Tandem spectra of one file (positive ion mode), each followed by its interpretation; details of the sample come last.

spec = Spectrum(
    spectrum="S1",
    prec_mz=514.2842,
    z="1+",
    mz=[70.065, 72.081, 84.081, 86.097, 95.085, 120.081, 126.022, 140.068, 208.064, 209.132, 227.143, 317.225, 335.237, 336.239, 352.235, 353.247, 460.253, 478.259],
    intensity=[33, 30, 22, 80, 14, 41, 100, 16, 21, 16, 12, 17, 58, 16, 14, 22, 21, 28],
    ann=["C4H8N+", "C4H10N+", "C5H10N+", "C5H12N+", "C7H11+", "C8H10N+", "C2H8NO3S+", "", "C7H14NO4S+", "C16H17+", "C16H19O+", "C24H29+", "C24H31O+", "", "C16H34NO7+", "C24H33O2+", "C26H38NO4S+ loss of 3 H2O", "C26H40NO5S+ loss of 2 H2O"]
)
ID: Likely formula C26H43NO7S ([M+H]+, ion C26H44NO7S+). Class: Steroids and steroid derivatives. Confidence 0.91. RT 181 s.
Ranked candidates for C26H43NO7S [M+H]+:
- 7-oxo-taurodeoxycholate, CC(CCC(=O)NCCS(=O)(=O)O)C1CCC2C3C(=O)CC4CC(O)CCC4(C)C3CC(O)C12C 0.18
- CC(CCC(=O)NCCS(=O)(=O)O)C1CCC2C3C(=O)C(O)C4CC(O)CCC4(C)C3CCC12C (in silico) 0.04
- CC(CCC(=O)NCCS(=O)(=O)O)C1CC(O)C2=C3CCC4CC(O)CCC4(C)C3CC(O)C21C (in silico) 0.03
- something else 0.75

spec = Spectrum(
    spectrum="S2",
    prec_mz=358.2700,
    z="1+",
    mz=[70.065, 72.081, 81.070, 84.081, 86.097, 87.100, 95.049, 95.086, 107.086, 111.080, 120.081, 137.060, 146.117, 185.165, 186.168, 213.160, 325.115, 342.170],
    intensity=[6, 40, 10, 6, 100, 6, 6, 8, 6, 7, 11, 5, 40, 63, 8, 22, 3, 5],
    ann=["C4H8N+", "C4H10N+", "C6H9+", "C5H10N+", "C5H12N+", "", "C6H7O+", "C7H11+", "C8H11+", "C7H11O+", "C8H10N+", "C8H9O2+", "C7H16NO2+", "C10H21N2O+", "", "C11H21N2O2+", "", ""]
)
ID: Likely formula C18H35N3O4 ([M+H]+, ion C18H36N3O4+). Confidence 0.95. RT 183 s.

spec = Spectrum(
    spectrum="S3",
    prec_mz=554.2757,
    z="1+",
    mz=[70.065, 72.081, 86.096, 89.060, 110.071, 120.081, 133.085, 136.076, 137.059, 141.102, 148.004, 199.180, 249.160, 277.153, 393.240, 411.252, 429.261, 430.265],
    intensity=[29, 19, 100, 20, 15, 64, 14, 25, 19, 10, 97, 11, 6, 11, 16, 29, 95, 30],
    ann=["C4H8N+", "C4H10N+", "C5H12N+", "C4H9O2+", "", "C8H10N+", "C6H13O3+", "C8H10NO+", "C8H9O2+", "", "C2H7NNaO3S+", "", "", "", "", "", "C24H38NaO5+", ""]
)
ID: Likely formula C26H45NO8S ([M+Na]+, ion C26H45NNaO8S+). Class: Steroids and steroid derivatives. Confidence 0.96. RT 184 s.

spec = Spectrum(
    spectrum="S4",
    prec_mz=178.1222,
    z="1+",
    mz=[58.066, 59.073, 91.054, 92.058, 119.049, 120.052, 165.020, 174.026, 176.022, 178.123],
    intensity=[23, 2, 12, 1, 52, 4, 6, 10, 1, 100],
    ann=["C3H8N+", "", "C7H7+ loss of C4H9NO", "", "C8H7O+ loss of C3H9N", "", "", "", "", "precursor"]
)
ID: The ion is C11H16NO+. Class: Benzene and substituted derivatives. Confidence 1.00. RT 185 s.
Ranked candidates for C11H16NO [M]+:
- (3-formylphenyl)methyl-trimethylazanium, C[N+](C)(C)Cc1cccc(C=O)c1 0.34
- (2-formylphenyl)methyl-trimethylazanium, C[N+](C)(C)Cc1ccccc1C=O 0.27
- trimethyl(phenacyl)azanium, C[N+](C)(C)CC(=O)c1ccccc1 0.16
- (4-formylphenyl)methyl-trimethylazanium, C[N+](C)(C)Cc1ccc(C=O)cc1 0.04
- something else 0.19

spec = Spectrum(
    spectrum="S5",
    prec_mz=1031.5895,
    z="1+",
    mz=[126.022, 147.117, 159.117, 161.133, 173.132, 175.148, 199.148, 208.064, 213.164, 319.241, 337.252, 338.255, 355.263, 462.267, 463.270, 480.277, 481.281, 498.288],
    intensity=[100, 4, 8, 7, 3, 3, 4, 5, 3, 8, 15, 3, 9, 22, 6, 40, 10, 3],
    ann=["C2H8NO3S+", "C11H15+", "C12H15+", "C12H17+", "", "", "", "C7H14NO4S+", "", "", "", "", "C24H35O2+", "C26H40NO4S+", "", "", "", ""]
)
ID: The ion is C52H91N2O14S2+. Class: Steroids and steroid derivatives. Confidence 1.00. RT 193 s.
Ranked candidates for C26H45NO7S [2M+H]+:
- taurohyocholic acid, CC(CCC(=O)NCCS(=O)(=O)O)C1CCC2C3C(O)C(O)C4CC(O)CCC4(C)C3CCC12C 0.30
- something else 0.70

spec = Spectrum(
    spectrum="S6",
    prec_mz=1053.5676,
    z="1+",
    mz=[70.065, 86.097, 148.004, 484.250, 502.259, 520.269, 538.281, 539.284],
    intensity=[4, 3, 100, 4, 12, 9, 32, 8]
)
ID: The ion is C52H90N2NaO14S2+. Confidence 1.00. RT 193 s.
Ranked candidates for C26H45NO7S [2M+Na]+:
- taurohyocholic acid, CC(CCC(=O)NCCS(=O)(=O)O)C1CCC2C3C(O)C(O)C4CC(O)CCC4(C)C3CCC12C 0.13
- Taurocholic acid, CC(CCC(=O)NCCS(=O)(=O)O)C1CCC2C3C(O)CC4CC(O)CCC4(C)C3CC(O)C12C 0.07
- something else 0.80

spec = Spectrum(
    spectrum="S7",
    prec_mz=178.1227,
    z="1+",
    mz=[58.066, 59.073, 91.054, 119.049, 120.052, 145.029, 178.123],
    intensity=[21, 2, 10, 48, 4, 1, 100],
    ann=["C3H8N+", "", "C7H7+ loss of C4H9NO", "C8H7O+ loss of C3H9N", "", "", "precursor"]
)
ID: The ion is C11H16NO+. Class: Benzene and substituted derivatives. Confidence 1.00. RT 195 s.
Ranked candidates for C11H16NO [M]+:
- (3-formylphenyl)methyl-trimethylazanium, C[N+](C)(C)Cc1cccc(C=O)c1 0.34
- (2-formylphenyl)methyl-trimethylazanium, C[N+](C)(C)Cc1ccccc1C=O 0.27
- trimethyl(phenacyl)azanium, C[N+](C)(C)CC(=O)c1ccccc1 0.16
- (4-formylphenyl)methyl-trimethylazanium, C[N+](C)(C)Cc1ccc(C=O)cc1 0.04
- something else 0.19

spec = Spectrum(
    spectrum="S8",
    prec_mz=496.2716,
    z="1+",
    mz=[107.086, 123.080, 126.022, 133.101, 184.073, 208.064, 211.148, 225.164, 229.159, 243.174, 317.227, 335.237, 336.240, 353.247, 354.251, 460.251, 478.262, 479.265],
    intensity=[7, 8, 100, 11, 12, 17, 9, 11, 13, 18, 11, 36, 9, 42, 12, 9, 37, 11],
    ann=["C8H11+", "C8H11O+", "C2H8NO3S+", "C10H13+", "C9H12O4+•", "C7H14NO4S+", "C16H19+", "C17H21+", "C16H21O+", "C17H23O+", "C24H29+", "C24H31O+", "", "C24H33O2+", "", "C26H38NO4S+ loss of 2 H2O", "C26H40NO5S+ loss of H2O", ""]
)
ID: The ion is C26H42NO6S+. Class: Steroids and steroid derivatives. Confidence 1.00. RT 197 s.

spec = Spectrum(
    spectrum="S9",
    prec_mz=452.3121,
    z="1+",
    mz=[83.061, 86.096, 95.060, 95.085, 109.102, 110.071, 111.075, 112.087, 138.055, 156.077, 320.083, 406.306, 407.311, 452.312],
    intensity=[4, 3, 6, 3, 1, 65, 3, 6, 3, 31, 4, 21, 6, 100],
    ann=["C4H7N2+", "C5H12N+", "C5H7N2+", "C7H11+", "", "C5H8N3+", "", "C5H10N3+", "", "C6H10N3O2+", "", "C23H40N3O3+ loss of CH2O2", "", "precursor"]
)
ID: Likely formula C24H41N3O5 ([M+H]+, ion C24H42N3O5+). Confidence 0.94. RT 204 s.
Ranked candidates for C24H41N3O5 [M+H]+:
- O=C(O)CCCCCCCCCCCCCCCCC(=O)NC(Cc1cnc[nH]1)C(=O)O (in silico) 0.12
- O=C(CCCCCCCC1OC1CCCCCCCCO)NC(Cc1cnc[nH]1)C(=O)O (in silico) 0.04
- something else 0.84

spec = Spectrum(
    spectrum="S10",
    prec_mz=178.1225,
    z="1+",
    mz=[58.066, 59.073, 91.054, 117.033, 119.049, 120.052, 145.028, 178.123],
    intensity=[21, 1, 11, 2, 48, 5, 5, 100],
    ann=["C3H8N+", "", "C7H7+ loss of C4H9NO", "", "C8H7O+ loss of C3H9N", "", "", "precursor"]
)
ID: The ion is C11H16NO+. Confidence 1.00. RT 206 s.
Ranked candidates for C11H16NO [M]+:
- (3-formylphenyl)methyl-trimethylazanium, C[N+](C)(C)Cc1cccc(C=O)c1 0.34
- (2-formylphenyl)methyl-trimethylazanium, C[N+](C)(C)Cc1ccccc1C=O 0.27
- trimethyl(phenacyl)azanium, C[N+](C)(C)CC(=O)c1ccccc1 0.16
- (4-formylphenyl)methyl-trimethylazanium, C[N+](C)(C)Cc1ccc(C=O)cc1 0.04
- something else 0.19

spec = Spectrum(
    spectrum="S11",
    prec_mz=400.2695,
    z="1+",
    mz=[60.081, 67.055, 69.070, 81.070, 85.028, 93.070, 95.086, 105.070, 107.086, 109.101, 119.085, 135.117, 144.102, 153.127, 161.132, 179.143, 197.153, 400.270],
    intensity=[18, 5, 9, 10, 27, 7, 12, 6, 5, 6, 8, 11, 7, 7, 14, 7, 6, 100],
    ann=["C3H10N+", "C5H7+", "C5H9+", "C6H9+", "C4H5O2+", "C7H9+", "C7H11+", "C8H9+", "C8H11+", "C8H13+", "C9H11+", "C10H15+", "C7H14NO2+", "C10H17O+", "C12H17+", "C12H19O+", "C12H21O2+", "precursor"]
)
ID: CAR 14:2;O2, C21H37NO6, [M+H]+; acylcarnitine by its class-specific fragments. The places of the oxygens and of any double bond are not determined. RT 206 s.

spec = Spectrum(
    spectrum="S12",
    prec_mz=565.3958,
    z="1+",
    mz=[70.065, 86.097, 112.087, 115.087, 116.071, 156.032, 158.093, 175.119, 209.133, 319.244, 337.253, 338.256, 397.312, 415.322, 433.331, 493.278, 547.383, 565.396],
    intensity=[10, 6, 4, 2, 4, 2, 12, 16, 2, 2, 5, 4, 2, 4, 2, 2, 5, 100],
    ann=["C4H8N+", "", "C5H10N3+", "C5H11N2O+", "C5H10NO2+", "", "C6H12N3O2+", "C6H15N4O2+", "C16H17+", "", "", "", "", "", "", "", "C30H51N4O5+ loss of H2O", "precursor"]
)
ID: Formula C30H52N4O6, ion [M+H]+. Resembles Arg-CA (CC(CCC(=O)NC(CCCN=C(N)N)C(=O)O)C1CCC2C3C(O)CC4CC(O)CCC4(C)C3CC(O)C12C) but not peak for peak; possibly an isomer. RT 207 s.

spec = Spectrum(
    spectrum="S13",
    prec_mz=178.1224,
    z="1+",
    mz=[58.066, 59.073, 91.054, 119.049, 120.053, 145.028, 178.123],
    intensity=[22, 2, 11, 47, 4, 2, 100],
    ann=["C3H8N+", "", "C7H7+ loss of C4H9NO", "C8H7O+ loss of C3H9N", "", "", "precursor"]
)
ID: The ion is C11H16NO+. Class: Benzene and substituted derivatives. Confidence 1.00. RT 216 s.
Ranked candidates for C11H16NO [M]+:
- (3-formylphenyl)methyl-trimethylazanium, C[N+](C)(C)Cc1cccc(C=O)c1 0.34
- (2-formylphenyl)methyl-trimethylazanium, C[N+](C)(C)Cc1ccccc1C=O 0.27
- trimethyl(phenacyl)azanium, C[N+](C)(C)CC(=O)c1ccccc1 0.16
- (4-formylphenyl)methyl-trimethylazanium, C[N+](C)(C)Cc1ccc(C=O)cc1 0.04
- something else 0.19

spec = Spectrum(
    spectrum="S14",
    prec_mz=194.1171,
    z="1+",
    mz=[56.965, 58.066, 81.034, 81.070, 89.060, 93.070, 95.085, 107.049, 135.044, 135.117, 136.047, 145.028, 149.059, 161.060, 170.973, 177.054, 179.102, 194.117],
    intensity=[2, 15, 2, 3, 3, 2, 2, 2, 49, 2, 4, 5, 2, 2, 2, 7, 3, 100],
    ann=["", "C3H8N+", "", "C6H9+", "", "", "C7H11+ loss of C4H5NO2", "", "C8H7O2+ loss of C3H9N", "C10H15+ loss of CHNO2", "", "", "", "", "", "", "", "precursor"]
)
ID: The ion is C11H16NO2+. Confidence 1.00. RT 219 s.
Ranked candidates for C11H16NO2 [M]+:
- (4-carboxyphenyl)methyl-trimethylazanium, C[N+](C)(C)Cc1ccc(C(=O)O)cc1 0.15
- something else 0.85

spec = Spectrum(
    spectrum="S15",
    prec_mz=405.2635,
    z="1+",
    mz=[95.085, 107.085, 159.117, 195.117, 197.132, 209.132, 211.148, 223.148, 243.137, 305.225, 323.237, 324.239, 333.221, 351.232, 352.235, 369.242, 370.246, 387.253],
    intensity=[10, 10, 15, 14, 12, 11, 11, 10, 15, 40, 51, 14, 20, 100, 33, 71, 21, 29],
    ann=["", "C8H11+", "C12H15+", "C15H15+", "C15H17+", "C16H17+", "C16H19+", "", "C16H19O2+", "C23H29+", "C23H31O+ loss of CH6O4", "", "C24H29O+ loss of H8O4", "C24H31O2+ loss of 3 H2O", "", "C24H33O3+ loss of 2 H2O", "", "C24H35O4+ loss of H2O"]
)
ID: [M+H]+, C24H36O5, CC(CCC(=O)O)C1CCC2C3C(=O)CC4CC(O)CCC4(C)C3CC(=O)C12C, 3a-7,12-diketo-cholanic-acid [level 2]. RT 226 s.

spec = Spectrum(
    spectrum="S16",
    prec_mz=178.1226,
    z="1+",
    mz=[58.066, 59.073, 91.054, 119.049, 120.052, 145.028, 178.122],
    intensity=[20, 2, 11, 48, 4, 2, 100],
    ann=["C3H8N+", "", "C7H7+ loss of C4H9NO", "C8H7O+ loss of C3H9N", "", "", "precursor"]
)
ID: The ion is C11H16NO+. Class: Benzene and substituted derivatives. Confidence 1.00. RT 227 s.
Ranked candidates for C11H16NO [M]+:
- (3-formylphenyl)methyl-trimethylazanium, C[N+](C)(C)Cc1cccc(C=O)c1 0.34
- (2-formylphenyl)methyl-trimethylazanium, C[N+](C)(C)Cc1ccccc1C=O 0.27
- trimethyl(phenacyl)azanium, C[N+](C)(C)CC(=O)c1ccccc1 0.16
- (4-formylphenyl)methyl-trimethylazanium, C[N+](C)(C)Cc1ccc(C=O)cc1 0.04
- something else 0.19

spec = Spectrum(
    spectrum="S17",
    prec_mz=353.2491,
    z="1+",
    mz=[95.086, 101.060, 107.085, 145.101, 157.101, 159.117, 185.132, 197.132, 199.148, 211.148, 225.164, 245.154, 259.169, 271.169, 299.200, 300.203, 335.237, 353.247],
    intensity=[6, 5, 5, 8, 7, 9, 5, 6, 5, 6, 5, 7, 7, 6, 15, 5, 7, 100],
    ann=["C7H11+", "C5H9O2+", "C8H11+", "C11H13+", "C12H13+", "C12H15+", "C14H17+", "C15H17+", "C15H19+", "C16H19+", "C17H21+", "C16H21O2+", "C17H23O2+ loss of C7H10", "C18H23O2+ loss of C6H10", "C20H27O2+ loss of C4H6", "", "C24H31O+ loss of H2O", "precursor"]
)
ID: The ion is C24H33O2+. Class: Steroids and steroid derivatives. Possibly formed in the source. Confidence 1.00. RT 228 s.

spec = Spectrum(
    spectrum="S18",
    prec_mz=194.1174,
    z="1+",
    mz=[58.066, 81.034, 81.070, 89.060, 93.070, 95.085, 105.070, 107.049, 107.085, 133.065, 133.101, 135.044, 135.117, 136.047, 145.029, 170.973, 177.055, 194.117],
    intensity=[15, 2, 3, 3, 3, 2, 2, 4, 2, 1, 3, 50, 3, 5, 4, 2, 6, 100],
    ann=["C3H8N+", "", "C6H9+", "", "C7H9+", "C7H11+ loss of C4H5NO2", "C8H9+ loss of C3H7NO2", "C7H7O+ loss of C4H9NO", "C8H11+ loss of C3H5NO2", "", "C10H13+ loss of CH3NO2", "C8H7O2+ loss of C3H9N", "C10H15+ loss of CHNO2", "", "", "", "", "precursor"]
)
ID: The ion is C11H16NO2+. Confidence 1.00. RT 230 s.
Ranked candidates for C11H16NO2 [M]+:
- (4-carboxyphenyl)methyl-trimethylazanium, C[N+](C)(C)Cc1ccc(C(=O)O)cc1 0.15
- something else 0.85

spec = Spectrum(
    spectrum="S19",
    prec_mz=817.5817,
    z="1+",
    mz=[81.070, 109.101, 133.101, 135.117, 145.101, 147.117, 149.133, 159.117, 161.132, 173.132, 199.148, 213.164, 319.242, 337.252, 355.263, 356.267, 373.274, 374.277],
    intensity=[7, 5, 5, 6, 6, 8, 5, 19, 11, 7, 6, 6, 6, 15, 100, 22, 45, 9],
    ann=["C6H9+", "C8H13+", "C10H13+", "C10H15+", "C11H13+", "C11H15+", "C11H17+", "C12H15+", "C12H17+", "C13H17+", "C15H19+", "C16H21+", "C24H31+", "C24H33O+", "C24H35O2+", "", "C24H37O3+", ""]
)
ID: The ion is C48H81O10+. Class: Steroids and steroid derivatives. Confidence 1.00. RT 234 s.
Ranked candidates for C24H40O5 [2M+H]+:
- Muricholic acid, CC(CCC(=O)O)C1CCC2C3C(O)C(O)C4CC(O)CCC4(C)C3CCC12C 0.30
- something else 0.70

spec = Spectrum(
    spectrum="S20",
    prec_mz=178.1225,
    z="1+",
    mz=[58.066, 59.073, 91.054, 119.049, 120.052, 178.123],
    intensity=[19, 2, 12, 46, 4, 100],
    ann=["C3H8N+", "", "C7H7+ loss of C4H9NO", "C8H7O+ loss of C3H9N", "", "precursor"]
)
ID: The ion is C11H16NO+. Class: Benzene and substituted derivatives. Confidence 1.00. RT 238 s.
Ranked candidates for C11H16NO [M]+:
- (3-formylphenyl)methyl-trimethylazanium, C[N+](C)(C)Cc1cccc(C=O)c1 0.34
- (2-formylphenyl)methyl-trimethylazanium, C[N+](C)(C)Cc1ccccc1C=O 0.27
- trimethyl(phenacyl)azanium, C[N+](C)(C)CC(=O)c1ccccc1 0.16
- (4-formylphenyl)methyl-trimethylazanium, C[N+](C)(C)Cc1ccc(C=O)cc1 0.04
- something else 0.19

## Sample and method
Source: Mus musculus
Mass spectrometer: Q Exactive
Preparation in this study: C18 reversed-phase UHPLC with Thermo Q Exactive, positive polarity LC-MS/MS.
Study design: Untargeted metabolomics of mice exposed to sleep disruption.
Treatment: sleep disruption (group not specified)
Strain: C57BL/6N
Method: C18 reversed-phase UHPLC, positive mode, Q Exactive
Data set: ONR MouseStudy
Accession: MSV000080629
